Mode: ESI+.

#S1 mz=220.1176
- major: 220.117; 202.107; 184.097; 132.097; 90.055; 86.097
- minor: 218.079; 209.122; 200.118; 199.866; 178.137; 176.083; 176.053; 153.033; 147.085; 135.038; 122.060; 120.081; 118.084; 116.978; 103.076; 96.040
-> Ion formula C9H18NO5+; adduct and structure open. Confidence 1.00. Observed at 0.6 min.
Candidates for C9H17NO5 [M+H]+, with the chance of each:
pantothenic acid, CC(C)(CO)C(O)C(=O)NCCC(=O)O, p=0.36
2-[(2,4-dihydroxy-3,3-dimethylbutanoyl)amino]propanoic acid, CC(NC(=O)C(O)C(C)(C)CO)C(=O)O, p=0.07
Hyacinthacine c4, CC1C(O)C(O)C2C(O)C(O)C(CO)N12, p=0.04
none of these, p=0.53
Peak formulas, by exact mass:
86.097 = C5H12N+
90.055 = C3H8NO2+
103.076 = C5H11O2+
120.081 = C8H10N+
122.060 = C7H8NO+ (C2H10O4 lost)
184.097 = C9H14NO3+ (2 H2O lost)
202.107 = C9H16NO4+ (H2O lost)
220.117 = C9H18NO5+ (precursor)

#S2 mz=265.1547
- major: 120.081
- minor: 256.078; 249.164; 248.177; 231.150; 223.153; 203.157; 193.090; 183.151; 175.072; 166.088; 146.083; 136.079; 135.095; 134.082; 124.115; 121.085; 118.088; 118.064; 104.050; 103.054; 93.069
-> Ion C14H21N2O3+, likely [M+H]+ of C14H20N2O3; structure open. Class: Carboxylic acids and derivatives. Confidence 0.96. Observed at 1.5 min.
Peak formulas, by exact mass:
93.069 = C7H9+
103.054 = C8H7+
118.064 = C8H8N+
120.081 = C8H10N+

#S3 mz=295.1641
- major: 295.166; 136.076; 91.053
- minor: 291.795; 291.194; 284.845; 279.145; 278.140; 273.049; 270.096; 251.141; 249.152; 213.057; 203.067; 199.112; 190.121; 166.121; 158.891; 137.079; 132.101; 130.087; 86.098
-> Ion C15H23N2O4+, likely [M+H]+ of C15H22N2O4; structure open. Class: Carboxylic acids and derivatives. Confidence 0.96. Observed at 1.9 min.
Candidates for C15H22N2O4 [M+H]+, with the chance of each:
CCCCC(NC(=O)C(N)Cc1ccc(O)cc1)C(=O)O, p=0.15
H-Tyr-Leu-OH, CC(C)CC(NC(=O)C(N)Cc1ccc(O)cc1)C(=O)O, p=0.14
H-Tyr-Ile-OH, CCC(C)C(NC(=O)C(N)Cc1ccc(O)cc1)C(=O)O, p=0.07
none of these, p=0.64
Peak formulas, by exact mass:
91.053 = C7H7+
132.101 = C6H14NO2+
136.076 = C8H10NO+
166.121 = C10H16NO+
190.121 = C12H16NO+
295.166 = C15H23N2O4+ (precursor)

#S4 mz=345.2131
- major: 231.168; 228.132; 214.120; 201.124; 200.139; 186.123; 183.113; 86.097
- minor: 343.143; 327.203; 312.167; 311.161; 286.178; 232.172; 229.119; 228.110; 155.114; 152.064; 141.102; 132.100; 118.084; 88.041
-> Ion C15H29N4O5+, likely [M+H]+ of C15H28N4O5; structure open. Confidence 0.94. Observed at 2.2 min.
Peak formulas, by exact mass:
86.097 = C5H12N+
141.102 = C7H13N2O+
183.113 = C9H15N2O2+
186.123 = C8H16N3O2+
200.139 = C9H18N3O2+
228.132 = C10H18N3O3+
229.119 = C10H17N2O4+
231.168 = C11H23N2O3+
327.203 = C15H27N4O4+ (H2O lost)

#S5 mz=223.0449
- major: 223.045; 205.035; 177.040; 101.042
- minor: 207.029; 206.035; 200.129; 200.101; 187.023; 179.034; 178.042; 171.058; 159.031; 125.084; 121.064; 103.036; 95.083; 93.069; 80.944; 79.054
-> Ion C8H15O3S2+, likely [M+H]+ of C8H14O3S2; structure open. Confidence 0.94. Observed at 2.4 min.
Candidates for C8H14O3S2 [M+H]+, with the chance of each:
O=C(O)C(O)CCCC1CCSS1 (in silico), p=0.16
5-(1-oxodithiolan-3-yl)pentanoic acid, O=C(O)CCCCC1CC[S+]([O-])S1, p=0.07
2-(dithiolan-4-yl)-2-hydroxypentanoic acid, CCCC(O)(C(=O)O)C1CSSC1, p=0.03
5-(2-oxodithiolan-3-yl)pentanoic acid, O=C(O)CCCCC1CCS[S+]1[O-], p=0.03
5-(5-hydroxydithiolan-3-yl)pentanoic acid, O=C(O)CCCCC1CC(O)SS1, p=0.03
none of these, p=0.68
Peak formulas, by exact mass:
93.069 = C7H9+
101.042 = C5H9S+
121.064 = C8H9O+
177.040 = C7H13OS2+ (CH2O2 lost)
187.023 = C8H11OS2+ (2 H2O lost)
205.035 = C8H13O2S2+ (H2O lost)
223.045 = C8H15O3S2+ (precursor)

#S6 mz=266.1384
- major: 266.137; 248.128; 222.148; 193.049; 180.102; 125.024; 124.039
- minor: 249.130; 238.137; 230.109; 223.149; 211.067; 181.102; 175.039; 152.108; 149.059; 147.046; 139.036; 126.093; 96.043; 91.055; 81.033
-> Ion formula C14H20NO4+; adduct and structure open. Confidence 1.00. Observed at 2.9 min.
Peak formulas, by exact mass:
81.033 = C5H5O+
124.039 = C6H6NO2+
149.059 = C9H9O2+
180.102 = C10H14NO2+ (C4H6O2 lost)
193.049 = C10H9O4+ (C4H11N lost)
222.148 = C13H20NO2+ (CO2 lost)
248.128 = C14H18NO3+ (H2O lost)
266.137 = C14H20NO4+ (precursor)

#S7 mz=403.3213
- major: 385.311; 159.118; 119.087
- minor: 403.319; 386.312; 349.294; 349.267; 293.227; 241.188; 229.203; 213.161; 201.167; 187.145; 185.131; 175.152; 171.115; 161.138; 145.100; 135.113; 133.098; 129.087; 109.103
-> Ion formula C26H43O3+; adduct and structure open. Class: Steroids and steroid derivatives. Confidence 0.96. Observed at 3.4 min.
Peak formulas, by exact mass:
145.100 = C11H13+
171.115 = C13H15+
185.131 = C14H17+
385.311 = C26H41O2+ (H2O lost)
403.319 = C26H43O3+ (precursor)

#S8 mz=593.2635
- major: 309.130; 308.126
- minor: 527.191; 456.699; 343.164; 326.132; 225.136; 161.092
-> Ion formula C34H38N2NaO6+; adduct and structure open. Confidence 0.96. Observed at 3.8 min.

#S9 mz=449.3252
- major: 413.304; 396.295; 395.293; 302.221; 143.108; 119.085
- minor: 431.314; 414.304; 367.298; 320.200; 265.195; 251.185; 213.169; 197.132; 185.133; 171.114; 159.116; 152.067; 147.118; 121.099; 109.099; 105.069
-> Ion formula C27H45O5+; adduct and structure open. Class: Steroids and steroid derivatives. Confidence 0.98. Observed at 4.0 min.
Candidates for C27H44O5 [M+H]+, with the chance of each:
CC(C)CC1(O)CC(C)C2C1C(=O)C1C3C(O)C(O)C4CC(O)CCC4(C)C3CCC12C, p=0.06
3alpha,7alpha-Dihydroxy-12-oxo-5alpha-cholestan-26-oic acid, CC(CCCC(C)C1CCC2C3C(O)CC4CC(O)CCC4(C)C3CC(=O)C12C)C(=O)O, p=0.04
none of these, p=0.90
Peak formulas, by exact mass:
105.069 = C8H9+
119.085 = C9H11+
159.116 = C12H15+
197.132 = C15H17+
251.185 = C12H27O5+
367.298 = C26H39O+ (CH6O4 lost)
395.293 = C27H39O2+ (3 H2O lost)
413.304 = C27H41O3+ (2 H2O lost)
431.314 = C27H43O4+ (H2O lost)

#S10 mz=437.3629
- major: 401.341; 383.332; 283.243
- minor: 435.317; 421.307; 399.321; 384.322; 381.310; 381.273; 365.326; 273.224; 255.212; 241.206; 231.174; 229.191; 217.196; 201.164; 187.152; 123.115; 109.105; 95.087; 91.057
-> Ion formula C27H49O4+; adduct and structure open. Class: Steroids and steroid derivatives. Confidence 0.95. Observed at 4.1 min.
Candidates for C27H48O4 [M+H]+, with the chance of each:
5beta-cholestane-3alpha,7alpha,12alpha,26-tetrol, CC(CO)CCCC(C)C1CCC2C3C(O)CC4CC(O)CCC4(C)C3CC(O)C12C, p=0.14
Cholestane-3,7,12,25-tetrol, CC(CCCC(C)(C)O)C1CCC2C3C(O)CC4CC(O)CCC4(C)C3CC(O)C12C, p=0.08
CC(C)CCC(O)C(C)(O)C1CCC2C3CC(O)C4CC(O)CCC4(C)C3CCC21C, p=0.08
none of these, p=0.70
Peak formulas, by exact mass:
123.115 = C9H15+
201.164 = C15H21+
231.174 = C16H23O+
383.332 = C27H43O+ (3 H2O lost)
401.341 = C27H45O2+ (2 H2O lost)

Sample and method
Sample origin: Homo sapiens
MS platform: maXis
This injection: material: feces; clinical group: liver cirrhosis; extract: methanol-water (1:1); method: reverse phase C18, ESI positive, maXis II
Dataset: twin study
